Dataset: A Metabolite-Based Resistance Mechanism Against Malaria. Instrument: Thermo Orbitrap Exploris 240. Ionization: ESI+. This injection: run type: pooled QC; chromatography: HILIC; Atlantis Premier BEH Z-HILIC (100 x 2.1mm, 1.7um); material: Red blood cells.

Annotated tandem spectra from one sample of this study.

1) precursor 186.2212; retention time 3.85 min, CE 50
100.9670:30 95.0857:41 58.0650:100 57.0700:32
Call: The ion is C12H28N+.
Peaks: 58.0650: C3H8N+ (loss of C9H20) | 57.0700: C4H9+ (loss of C8H19N)

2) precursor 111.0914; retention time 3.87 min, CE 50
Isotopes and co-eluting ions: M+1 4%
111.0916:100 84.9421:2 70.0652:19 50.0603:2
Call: The ion is C6H11N2+.
Peaks: 111.0916: precursor | 70.0652: C4H8N+ (loss of C2H3N)

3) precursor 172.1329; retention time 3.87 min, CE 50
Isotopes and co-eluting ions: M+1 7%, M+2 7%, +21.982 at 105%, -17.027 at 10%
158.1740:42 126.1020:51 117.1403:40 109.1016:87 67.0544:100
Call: The ion is C9H18NO2+.
Peaks: 109.1016: C8H13+ (loss of CH5NO2) | 67.0544: C5H7+ (loss of C4H11NO2)

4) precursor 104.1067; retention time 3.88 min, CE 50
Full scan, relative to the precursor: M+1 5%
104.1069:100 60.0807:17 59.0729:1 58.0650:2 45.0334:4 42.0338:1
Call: Best structure, with high confidence: Choline, C[N+](C)(C)CCO (C5H14NO, [M]+). Likely class: Organonitrogen compounds.
Peaks: 104.1069: precursor | 60.0807: C3H10N+ protonated trimethylamine | 58.0650: C3H8N+ dimethyliminium | 45.0334: C2H5O+ (loss of C3H9N) | 42.0338: C2H4N+ (loss of C3H10O)
Ranked candidates for C5H14NO [M]+: Choline, C[N+](C)(C)CCO, p=0.95 | not listed, p=0.05

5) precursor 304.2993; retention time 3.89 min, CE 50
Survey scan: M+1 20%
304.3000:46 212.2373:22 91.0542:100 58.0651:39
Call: The ion is C21H38N+. Likely class: Benzene and substituted derivatives.
Peaks: 304.3000: precursor | 212.2373: C14H30N+ (loss of C7H8) | 91.0542: C7H7+ | 58.0651: C3H8N+

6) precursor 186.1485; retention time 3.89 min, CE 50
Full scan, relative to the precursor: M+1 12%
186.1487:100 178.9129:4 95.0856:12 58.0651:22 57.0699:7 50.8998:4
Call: The ion is C10H20NO2+.
Peaks: 186.1487: precursor | 95.0856: C7H11+ (loss of C3H9NO2) | 58.0651: C3H8N+ (loss of C7H12O2) | 57.0699: C4H9+ (loss of C6H11NO2)

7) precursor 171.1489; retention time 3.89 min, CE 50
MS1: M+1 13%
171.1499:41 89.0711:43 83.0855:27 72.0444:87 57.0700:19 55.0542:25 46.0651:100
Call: Best structure, with high confidence: 3-Cyclohexyl-1,1-dimethylurea, CN(C)C(=O)NC1CCCCC1 (C9H18N2O, [M+H]+). Likely class: Organic carbonic acids and derivatives.
Peaks: 171.1499: precursor | 89.0711: C3H9N2O+ (loss of C6H10) | 83.0855: C6H11+ (loss of C3H8N2O) | 72.0444: C3H6NO+ (loss of C6H13N) | 57.0700: C4H9+ (loss of C5H10N2O) | 55.0542: C4H7+ (loss of C5H12N2O) | 46.0651: C2H8N+ (loss of C7H11NO)
Ranked candidates for C9H18N2O [M+H]+: 3-Cyclohexyl-1,1-dimethylurea, CN(C)C(=O)NC1CCCCC1, p=0.92 | not listed, p=0.08

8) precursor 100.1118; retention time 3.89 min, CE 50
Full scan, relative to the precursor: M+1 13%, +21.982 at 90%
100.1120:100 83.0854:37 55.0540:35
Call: The ion is C6H14N+.
Peaks: 100.1120: precursor | 83.0854: C6H11+ (loss of NH3) | 55.0540: C4H7+ (loss of C2H7N)

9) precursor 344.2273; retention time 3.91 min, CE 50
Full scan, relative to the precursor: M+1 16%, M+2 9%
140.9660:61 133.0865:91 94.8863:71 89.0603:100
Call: Best structure, with high confidence: heptaethylene glycol, OCCOCCOCCOCCOCCOCCOCCO (C14H30O8, [M+NH4]+).
Peaks: 133.0865: C6H13O3+ | 89.0603: C4H9O2+
Ranked candidates for C14H30O8 [M+NH4]+: heptaethylene glycol, OCCOCCOCCOCCOCCOCCOCCO, p=0.96 | not listed, p=0.04

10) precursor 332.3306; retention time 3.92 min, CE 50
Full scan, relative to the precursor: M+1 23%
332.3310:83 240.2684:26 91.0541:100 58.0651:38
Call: Benzyl-dimethyl-tetradecylammonium, CCCCCCCCCCCCCC[N+](C)(C)Cc1ccccc1 or a close isomer (C23H42N, [M]+). Likely class: Benzene and substituted derivatives.
Peaks: 332.3310: precursor | 240.2684: C16H34N+ (loss of C7H8) | 91.0541: C7H7+ | 58.0651: C3H8N+
Ranked candidates for C23H42N [M]+: Benzyl-dimethyl-tetradecylammonium, CCCCCCCCCCCCCC[N+](C)(C)Cc1ccccc1, p=0.97 | not listed, p=0.03

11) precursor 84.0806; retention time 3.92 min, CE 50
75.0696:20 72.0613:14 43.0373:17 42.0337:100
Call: The ion is C5H10N+. Possibly formed in the source.
Peaks: 42.0337: C2H4N+ (loss of C3H6)

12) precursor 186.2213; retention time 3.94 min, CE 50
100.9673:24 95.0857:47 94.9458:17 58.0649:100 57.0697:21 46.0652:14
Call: The ion is C12H28N+. Likely class: Organonitrogen compounds.
Peaks: 58.0649: C3H8N+ (loss of C9H20) | 57.0697: C4H9+ (loss of C8H19N) | 46.0652: C2H8N+ (loss of C10H20)
